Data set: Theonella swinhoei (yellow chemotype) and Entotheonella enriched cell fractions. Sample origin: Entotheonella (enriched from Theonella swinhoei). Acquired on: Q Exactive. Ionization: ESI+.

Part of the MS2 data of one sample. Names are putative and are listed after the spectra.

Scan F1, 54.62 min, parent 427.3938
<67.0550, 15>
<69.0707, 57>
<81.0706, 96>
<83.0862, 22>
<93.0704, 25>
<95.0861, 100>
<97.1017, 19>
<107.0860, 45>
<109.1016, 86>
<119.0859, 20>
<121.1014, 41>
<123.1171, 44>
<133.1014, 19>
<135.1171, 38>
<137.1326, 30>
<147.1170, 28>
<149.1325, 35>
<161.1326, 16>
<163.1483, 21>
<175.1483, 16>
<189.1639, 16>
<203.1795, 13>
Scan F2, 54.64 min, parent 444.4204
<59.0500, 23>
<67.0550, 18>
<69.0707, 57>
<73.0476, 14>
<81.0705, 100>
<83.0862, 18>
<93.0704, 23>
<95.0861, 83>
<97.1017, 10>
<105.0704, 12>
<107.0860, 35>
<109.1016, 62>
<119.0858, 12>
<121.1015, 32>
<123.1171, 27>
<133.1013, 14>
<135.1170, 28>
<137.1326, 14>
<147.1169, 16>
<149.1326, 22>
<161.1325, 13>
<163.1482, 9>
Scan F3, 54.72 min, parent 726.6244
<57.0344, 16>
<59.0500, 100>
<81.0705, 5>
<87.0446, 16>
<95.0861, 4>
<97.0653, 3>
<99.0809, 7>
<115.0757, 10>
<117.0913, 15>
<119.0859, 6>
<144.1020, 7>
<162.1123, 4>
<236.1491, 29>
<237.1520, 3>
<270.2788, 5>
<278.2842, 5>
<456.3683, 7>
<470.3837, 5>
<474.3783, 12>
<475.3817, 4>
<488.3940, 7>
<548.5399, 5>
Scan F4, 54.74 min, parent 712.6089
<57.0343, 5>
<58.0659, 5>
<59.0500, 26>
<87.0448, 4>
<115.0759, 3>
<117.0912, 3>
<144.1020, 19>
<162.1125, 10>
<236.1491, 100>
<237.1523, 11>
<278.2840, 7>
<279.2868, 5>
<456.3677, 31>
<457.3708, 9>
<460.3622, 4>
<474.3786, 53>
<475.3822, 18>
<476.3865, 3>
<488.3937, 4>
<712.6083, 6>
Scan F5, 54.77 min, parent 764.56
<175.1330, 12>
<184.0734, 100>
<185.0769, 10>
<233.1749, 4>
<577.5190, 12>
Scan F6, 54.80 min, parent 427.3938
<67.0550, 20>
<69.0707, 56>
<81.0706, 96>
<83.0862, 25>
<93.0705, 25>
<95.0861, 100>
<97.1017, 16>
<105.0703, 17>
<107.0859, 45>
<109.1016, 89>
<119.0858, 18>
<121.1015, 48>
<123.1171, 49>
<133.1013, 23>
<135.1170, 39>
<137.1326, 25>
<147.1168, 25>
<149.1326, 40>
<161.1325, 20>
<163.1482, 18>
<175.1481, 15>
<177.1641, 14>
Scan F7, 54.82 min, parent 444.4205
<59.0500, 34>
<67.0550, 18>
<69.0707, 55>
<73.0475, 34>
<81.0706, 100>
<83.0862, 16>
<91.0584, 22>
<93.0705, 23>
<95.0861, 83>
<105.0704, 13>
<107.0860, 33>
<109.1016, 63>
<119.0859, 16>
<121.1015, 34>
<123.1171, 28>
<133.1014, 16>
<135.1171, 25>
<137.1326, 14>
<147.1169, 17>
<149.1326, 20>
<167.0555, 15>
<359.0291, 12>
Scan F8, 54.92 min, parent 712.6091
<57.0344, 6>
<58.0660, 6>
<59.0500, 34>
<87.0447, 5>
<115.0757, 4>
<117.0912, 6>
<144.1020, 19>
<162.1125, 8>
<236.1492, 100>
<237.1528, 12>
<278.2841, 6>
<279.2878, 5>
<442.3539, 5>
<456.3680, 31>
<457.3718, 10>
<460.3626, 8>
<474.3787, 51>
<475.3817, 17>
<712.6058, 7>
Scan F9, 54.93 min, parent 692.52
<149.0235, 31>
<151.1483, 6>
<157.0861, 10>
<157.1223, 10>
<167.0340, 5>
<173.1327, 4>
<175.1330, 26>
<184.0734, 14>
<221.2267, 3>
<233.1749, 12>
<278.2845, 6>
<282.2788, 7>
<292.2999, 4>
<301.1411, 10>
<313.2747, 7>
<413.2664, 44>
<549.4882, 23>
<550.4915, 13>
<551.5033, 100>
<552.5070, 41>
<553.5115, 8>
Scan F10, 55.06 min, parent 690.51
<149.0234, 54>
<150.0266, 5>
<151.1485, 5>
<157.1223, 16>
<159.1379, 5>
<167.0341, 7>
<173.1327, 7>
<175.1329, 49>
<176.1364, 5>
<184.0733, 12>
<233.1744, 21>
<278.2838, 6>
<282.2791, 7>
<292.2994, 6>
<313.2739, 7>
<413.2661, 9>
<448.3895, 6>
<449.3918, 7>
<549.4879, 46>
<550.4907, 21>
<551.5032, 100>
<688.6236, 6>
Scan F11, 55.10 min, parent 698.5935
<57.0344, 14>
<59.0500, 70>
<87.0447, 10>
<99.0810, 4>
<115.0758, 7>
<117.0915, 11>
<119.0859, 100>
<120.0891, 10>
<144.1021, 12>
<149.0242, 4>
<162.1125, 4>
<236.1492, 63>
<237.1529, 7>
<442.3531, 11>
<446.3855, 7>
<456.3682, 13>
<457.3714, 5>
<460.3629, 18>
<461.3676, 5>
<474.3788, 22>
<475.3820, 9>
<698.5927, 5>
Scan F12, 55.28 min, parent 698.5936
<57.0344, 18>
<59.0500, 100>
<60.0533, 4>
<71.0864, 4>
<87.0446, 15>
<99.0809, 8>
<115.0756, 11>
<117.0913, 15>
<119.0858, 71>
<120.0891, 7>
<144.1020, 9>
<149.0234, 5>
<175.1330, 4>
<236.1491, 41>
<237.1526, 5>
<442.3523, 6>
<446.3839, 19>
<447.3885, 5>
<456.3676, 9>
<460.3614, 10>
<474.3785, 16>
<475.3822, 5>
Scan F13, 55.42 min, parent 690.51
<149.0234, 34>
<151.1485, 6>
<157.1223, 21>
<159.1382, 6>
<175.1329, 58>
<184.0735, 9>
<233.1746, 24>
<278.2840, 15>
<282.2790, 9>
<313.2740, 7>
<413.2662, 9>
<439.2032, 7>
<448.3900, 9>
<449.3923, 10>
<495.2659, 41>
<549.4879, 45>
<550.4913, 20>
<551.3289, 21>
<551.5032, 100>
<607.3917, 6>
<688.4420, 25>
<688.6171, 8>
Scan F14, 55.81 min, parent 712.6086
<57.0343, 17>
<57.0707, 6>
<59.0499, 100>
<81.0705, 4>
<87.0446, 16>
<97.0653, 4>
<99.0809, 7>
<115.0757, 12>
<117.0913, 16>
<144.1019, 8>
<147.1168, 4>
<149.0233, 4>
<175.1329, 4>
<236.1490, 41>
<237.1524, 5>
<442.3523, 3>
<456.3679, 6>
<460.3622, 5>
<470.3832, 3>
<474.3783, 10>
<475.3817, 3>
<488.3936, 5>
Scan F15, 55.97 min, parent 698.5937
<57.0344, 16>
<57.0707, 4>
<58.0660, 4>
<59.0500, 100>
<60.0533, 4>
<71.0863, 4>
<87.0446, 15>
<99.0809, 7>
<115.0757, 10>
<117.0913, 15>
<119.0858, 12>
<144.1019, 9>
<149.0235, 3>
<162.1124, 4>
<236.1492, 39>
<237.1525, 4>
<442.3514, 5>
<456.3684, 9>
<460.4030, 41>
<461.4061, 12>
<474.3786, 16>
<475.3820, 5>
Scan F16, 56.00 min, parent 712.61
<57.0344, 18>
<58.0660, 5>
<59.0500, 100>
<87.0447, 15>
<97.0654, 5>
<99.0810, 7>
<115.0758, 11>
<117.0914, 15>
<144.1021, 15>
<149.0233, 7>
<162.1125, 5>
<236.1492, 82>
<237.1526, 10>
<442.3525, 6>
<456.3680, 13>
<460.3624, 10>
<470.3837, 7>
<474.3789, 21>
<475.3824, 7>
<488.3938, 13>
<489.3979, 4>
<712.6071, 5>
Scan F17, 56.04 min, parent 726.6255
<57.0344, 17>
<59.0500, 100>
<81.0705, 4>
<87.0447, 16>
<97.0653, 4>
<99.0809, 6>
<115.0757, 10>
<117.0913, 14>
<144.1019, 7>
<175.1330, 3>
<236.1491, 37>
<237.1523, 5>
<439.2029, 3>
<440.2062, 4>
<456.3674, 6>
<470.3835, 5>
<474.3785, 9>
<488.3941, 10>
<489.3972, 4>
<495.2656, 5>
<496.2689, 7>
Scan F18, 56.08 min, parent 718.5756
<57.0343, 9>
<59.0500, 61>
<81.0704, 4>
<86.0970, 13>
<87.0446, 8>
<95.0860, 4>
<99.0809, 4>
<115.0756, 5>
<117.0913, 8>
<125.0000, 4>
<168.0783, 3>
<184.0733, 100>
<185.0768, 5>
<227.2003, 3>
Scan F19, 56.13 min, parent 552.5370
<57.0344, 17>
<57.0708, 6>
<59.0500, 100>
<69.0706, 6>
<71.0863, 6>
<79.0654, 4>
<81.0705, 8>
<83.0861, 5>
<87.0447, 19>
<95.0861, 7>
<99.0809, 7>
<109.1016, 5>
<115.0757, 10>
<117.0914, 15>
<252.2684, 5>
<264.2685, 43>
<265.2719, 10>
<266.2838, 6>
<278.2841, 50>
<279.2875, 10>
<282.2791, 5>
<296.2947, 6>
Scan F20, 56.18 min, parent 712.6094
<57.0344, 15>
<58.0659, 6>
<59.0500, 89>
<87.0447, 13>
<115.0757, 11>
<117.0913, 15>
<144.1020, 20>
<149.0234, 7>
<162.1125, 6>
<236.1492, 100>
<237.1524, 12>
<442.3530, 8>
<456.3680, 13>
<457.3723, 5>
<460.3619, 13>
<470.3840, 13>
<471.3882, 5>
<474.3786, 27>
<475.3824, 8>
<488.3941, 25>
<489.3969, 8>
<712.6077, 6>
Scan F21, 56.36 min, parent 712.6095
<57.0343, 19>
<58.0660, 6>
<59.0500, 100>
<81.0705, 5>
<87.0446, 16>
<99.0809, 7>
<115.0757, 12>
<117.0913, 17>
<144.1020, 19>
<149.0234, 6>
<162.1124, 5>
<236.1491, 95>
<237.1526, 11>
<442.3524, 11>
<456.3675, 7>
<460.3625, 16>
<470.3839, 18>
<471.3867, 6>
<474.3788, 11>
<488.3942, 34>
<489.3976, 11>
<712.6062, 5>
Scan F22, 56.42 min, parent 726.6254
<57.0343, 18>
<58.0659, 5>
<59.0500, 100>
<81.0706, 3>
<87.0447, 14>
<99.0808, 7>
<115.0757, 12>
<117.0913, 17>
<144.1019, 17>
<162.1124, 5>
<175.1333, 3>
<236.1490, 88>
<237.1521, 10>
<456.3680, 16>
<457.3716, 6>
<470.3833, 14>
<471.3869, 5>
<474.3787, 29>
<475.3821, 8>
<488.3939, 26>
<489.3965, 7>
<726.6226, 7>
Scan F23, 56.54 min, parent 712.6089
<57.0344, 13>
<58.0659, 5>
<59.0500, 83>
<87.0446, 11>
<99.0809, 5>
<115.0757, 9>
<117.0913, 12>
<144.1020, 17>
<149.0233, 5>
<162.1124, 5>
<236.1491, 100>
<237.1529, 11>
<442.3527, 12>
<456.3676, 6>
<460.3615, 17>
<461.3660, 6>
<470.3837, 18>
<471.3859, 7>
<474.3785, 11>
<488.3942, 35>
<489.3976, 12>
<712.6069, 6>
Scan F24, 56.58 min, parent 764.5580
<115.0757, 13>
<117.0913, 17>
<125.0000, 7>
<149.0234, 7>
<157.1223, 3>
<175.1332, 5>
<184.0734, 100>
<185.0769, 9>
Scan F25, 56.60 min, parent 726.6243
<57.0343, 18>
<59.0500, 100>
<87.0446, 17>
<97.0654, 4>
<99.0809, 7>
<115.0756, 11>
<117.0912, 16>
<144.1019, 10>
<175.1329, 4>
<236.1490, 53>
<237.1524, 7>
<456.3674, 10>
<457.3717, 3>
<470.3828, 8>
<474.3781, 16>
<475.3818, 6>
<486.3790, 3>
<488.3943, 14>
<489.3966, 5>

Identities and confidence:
F1 (427.3938): Level 3: C30H50O | [M+H]+ | lanosterol or isomer | C12(C)CCC3=C(CCC4C3(C)CCC(O)C4(C)C)C1(C)CCC2C(C)CCC=C(C)C. (Prenol lipids).
Fragment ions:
69.0707: C5H9+
81.0706: C6H9+
93.0704: C7H9+
95.0861: C7H11+
107.0860: C8H11+
109.1016: C8H13+
119.0859: C9H11+
121.1014: C9H13+
123.1171: C9H15+
135.1171: C10H15+
147.1170: C11H15+
149.1325: C11H17+
161.1326: C12H17+
203.1795: C15H23+
F2 (444.4204): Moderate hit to 3-Epilupeol, C=C(C)C1CCC2(C)CCC3(C)C(CCC4C5(C)CCC(O)C(C)(C)C5CCC43C)C12; C30H50O as [M+NH4]+. The formula is firmer than the structure.
Fragment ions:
59.0500: C3H7O+
67.0550: C5H7+
69.0707: C5H9+
81.0705: C6H9+
83.0862: C6H11+
93.0704: C7H9+
95.0861: C7H11+
105.0704: C8H9+
107.0860: C8H11+
109.1016: C8H13+
119.0858: C9H11+
121.1015: C9H13+
123.1171: C9H15+
135.1170: C10H15+
147.1169: C11H15+
149.1326: C11H17+
161.1325: C12H17+
F3 (726.6244): Fragments are those of a DGTS or DGTA betaine lipid. Mass fits DGTS 33:0, C43H83NO7, as [M+H]+. Only the total of carbons and double bonds is known.
Fragment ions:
57.0344: C3H5O+
59.0500: C3H7O+
81.0705: C6H9+
87.0446: C4H7O2+
95.0861: C7H11+
99.0809: C6H11O+
115.0757: C6H11O2+
117.0913: C6H13O2+
119.0859: C9H11+
144.1020: C7H14NO2+
F4 (712.6089): Fragments are those of a DGTS or DGTA betaine lipid. Mass fits DGTS 32:0, C42H81NO7, as [M+H]+.
Fragment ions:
57.0343: C3H5O+
58.0659: C3H8N+
59.0500: C3H7O+
87.0448: C4H7O2+
144.1020: C7H14NO2+
162.1125: C7H16NO3+
712.6083: precursor
F5 (764.5600): ether phosphatidylcholine; PC O-36:6; C44H78NO7P; [M+H]+.
Fragment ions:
184.0734: C5H15NO4P+
233.1749: C12H25O4+
F6 (427.3938): C30H50O, [M+H]+: lanosterol or an isomer (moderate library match). CC(C)=CCCC(C)C1CCC2(C)C3=C(CCC12C)C1(C)CCC(O)C(C)(C)C1CC3. (Lipids and lipid-like molecules / Prenol lipids).
Fragment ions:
67.0550: C5H7+
69.0707: C5H9+
81.0706: C6H9+
93.0705: C7H9+
95.0861: C7H11+
105.0703: C8H9+
107.0859: C8H11+
109.1016: C8H13+
119.0858: C9H11+
121.1015: C9H13+
123.1171: C9H15+
135.1170: C10H15+
147.1168: C11H15+
149.1326: C11H17+
161.1325: C12H17+
F7 (444.4205): [M+NH4]+ of C30H50O. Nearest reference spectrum 3-Epilupeol, C=C(C)C1CCC2(C)CCC3(C)C(CCC4C5(C)CCC(O)C(C)(C)C5CCC43C)C12; the fit is partial, so an isomer is as likely. Compound class: Lipids and lipid-like molecules > Prenol lipids.
Fragment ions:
59.0500: C3H7O+
67.0550: C5H7+
69.0707: C5H9+
81.0706: C6H9+
83.0862: C6H11+
93.0705: C7H9+
95.0861: C7H11+
105.0704: C8H9+
107.0860: C8H11+
109.1016: C8H13+
119.0859: C9H11+
121.1015: C9H13+
123.1171: C9H15+
135.1171: C10H15+
147.1169: C11H15+
149.1326: C11H17+
F8 (712.6091): Fragments are those of a DGTS or DGTA betaine lipid. Mass fits DGTS 32:0, C42H81NO7, as [M+H]+.
Fragment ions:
57.0344: C3H5O+
58.0660: C3H8N+
59.0500: C3H7O+
87.0447: C4H7O2+
117.0912: C6H13O2+
144.1020: C7H14NO2+
162.1125: C7H16NO3+
442.3539: C25H48NO5+
712.6058: precursor
F9 (692.5200): Formula only (level 4): ion C37H75NO8P+; adduct uncertain.
Fragment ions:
151.1483: C11H19+
157.0861: C8H13O3+
157.1223: C9H17O2+
167.0340: C8H7O4+
173.1327: C13H17+
184.0734: C5H15NO4P+
233.1749: C12H25O4+
278.2845: C19H36N+
313.2747: C19H37O3+
549.4882: C35H65O4+
F10 (690.5100): Level 4: C37H73NO8P+.
Fragment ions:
151.1485: C11H19+
157.1223: C9H17O2+
159.1379: C9H19O2+
167.0341: C8H7O4+
173.1327: C13H17+
184.0733: C5H15NO4P+
313.2739: C19H37O3+
F11 (698.5935): DGTS 31:0, C41H79NO7, [M+H]+; DGTS or DGTA betaine lipid by its class-specific fragments. Only the total of carbons and double bonds is known.
Fragment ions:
57.0344: C3H5O+
59.0500: C3H7O+
87.0447: C4H7O2+
99.0810: C6H11O+
115.0758: C6H11O2+
117.0915: C6H13O2+
119.0859: C9H11+
144.1021: C7H14NO2+
442.3531: C25H48NO5+
446.3855: C25H52NO5+
698.5927: precursor
F12 (698.5936): [M+H]+ of DGTS 31:0, C41H79NO7 (rule-based lipid annotation). Only the total of carbons and double bonds is known.
Fragment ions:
57.0344: C3H5O+
59.0500: C3H7O+
71.0864: C5H11+
87.0446: C4H7O2+
99.0809: C6H11O+
115.0756: C6H11O2+
117.0913: C6H13O2+
119.0858: C9H11+
144.1020: C7H14NO2+
F13 (690.5100): The ion is best explained as C37H73NO8P+.
Fragment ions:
151.1485: C11H19+
157.1223: C9H17O2+
159.1382: C9H19O2+
184.0735: C5H15NO4P+
313.2740: C19H37O3+
F14 (712.6086): DGTS or DGTA betaine lipid; DGTS 32:0; C42H81NO7; [M+H]+. Sum composition; the individual chains are not resolved.
Fragment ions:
57.0343: C3H5O+
57.0707: C4H9+
59.0499: C3H7O+
87.0446: C4H7O2+
99.0809: C6H11O+
115.0757: C6H11O2+
117.0913: C6H13O2+
144.1019: C7H14NO2+
F15 (698.5937): [M+H]+ of DGTS 31:0, C41H79NO7 (rule-based lipid annotation).
Fragment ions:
57.0344: C3H5O+
57.0707: C4H9+
59.0500: C3H7O+
71.0863: C5H11+
87.0446: C4H7O2+
99.0809: C6H11O+
115.0757: C6H11O2+
117.0913: C6H13O2+
119.0858: C9H11+
144.1019: C7H14NO2+
460.4030: C26H54NO5+
F16 (712.6100): [M+H]+ of DGTS 32:0, C42H81NO7 (rule-based lipid annotation). Sum composition; the individual chains are not resolved.
Fragment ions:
57.0344: C3H5O+
58.0660: C3H8N+
59.0500: C3H7O+
87.0447: C4H7O2+
97.0654: C6H9O+
99.0810: C6H11O+
115.0758: C6H11O2+
117.0914: C6H13O2+
144.1021: C7H14NO2+
162.1125: C7H16NO3+
712.6071: precursor
F17 (726.6255): [M+H]+ of DGTS 33:0, C43H83NO7 (rule-based lipid annotation). Only the total of carbons and double bonds is known.
Fragment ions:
57.0344: C3H5O+
59.0500: C3H7O+
87.0447: C4H7O2+
99.0809: C6H11O+
115.0757: C6H11O2+
117.0913: C6H13O2+
144.1019: C7H14NO2+
F18 (718.5756): Lipid: PC O-32:1 (C40H80NO7P, [M+H]+). Only the total of carbons and double bonds is known.
Fragment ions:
57.0343: C3H5O+
59.0500: C3H7O+
81.0704: C6H9+
86.0970: C5H12N+
87.0446: C4H7O2+
95.0860: C7H11+
115.0756: C6H11O2+
117.0913: C6H13O2+
125.0000: C2H6O4P+
184.0733: C5H15NO4P+
F19 (552.5370): Lipid: Cer 35:1;O2 (C35H69NO3, [M+H]+).
Fragment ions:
57.0344: C3H5O+
57.0708: C4H9+
59.0500: C3H7O+
69.0706: C5H9+
71.0863: C5H11+
81.0705: C6H9+
83.0861: C6H11+
87.0447: C4H7O2+
95.0861: C7H11+
99.0809: C6H11O+
109.1016: C8H13+
115.0757: C6H11O2+
117.0914: C6H13O2+
F20 (712.6094): DGTS or DGTA betaine lipid; DGTS 32:0; C42H81NO7; [M+H]+.
Fragment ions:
57.0344: C3H5O+
58.0659: C3H8N+
59.0500: C3H7O+
87.0447: C4H7O2+
115.0757: C6H11O2+
117.0913: C6H13O2+
144.1020: C7H14NO2+
162.1125: C7H16NO3+
442.3530: C25H48NO5+
712.6077: precursor
F21 (712.6095): Fragments are those of a DGTS or DGTA betaine lipid. Mass fits DGTS 32:0, C42H81NO7, as [M+H]+.
Fragment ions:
57.0343: C3H5O+
58.0660: C3H8N+
59.0500: C3H7O+
81.0705: C6H9+
87.0446: C4H7O2+
99.0809: C6H11O+
115.0757: C6H11O2+
117.0913: C6H13O2+
144.1020: C7H14NO2+
162.1124: C7H16NO3+
712.6062: precursor
F22 (726.6254): [M+H]+ of DGTS 33:0, C43H83NO7 (rule-based lipid annotation). Only the total of carbons and double bonds is known.
Fragment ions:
57.0343: C3H5O+
58.0659: C3H8N+
59.0500: C3H7O+
87.0447: C4H7O2+
99.0808: C6H11O+
115.0757: C6H11O2+
117.0913: C6H13O2+
144.1019: C7H14NO2+
162.1124: C7H16NO3+
726.6226: precursor
F23 (712.6089): Fragments are those of a DGTS or DGTA betaine lipid. Mass fits DGTS 32:0, C42H81NO7, as [M+H]+. Only the total of carbons and double bonds is known.
Fragment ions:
57.0344: C3H5O+
58.0659: C3H8N+
59.0500: C3H7O+
87.0446: C4H7O2+
99.0809: C6H11O+
115.0757: C6H11O2+
117.0913: C6H13O2+
144.1020: C7H14NO2+
162.1124: C7H16NO3+
712.6069: precursor
F24 (764.5580): Level 3: PC O-36:6 | C44H78NO7P | [M+H]+. Only the total of carbons and double bonds is known.
Fragment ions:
115.0757: C6H11O2+
117.0913: C6H13O2+
125.0000: C2H6O4P+
184.0734: C5H15NO4P+
F25 (726.6243): Lipid: DGTS 33:0 (C43H83NO7, [M+H]+). Sum composition; the individual chains are not resolved.
Fragment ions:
57.0343: C3H5O+
59.0500: C3H7O+
87.0446: C4H7O2+
99.0809: C6H11O+
115.0756: C6H11O2+
117.0912: C6H13O2+
144.1019: C7H14NO2+
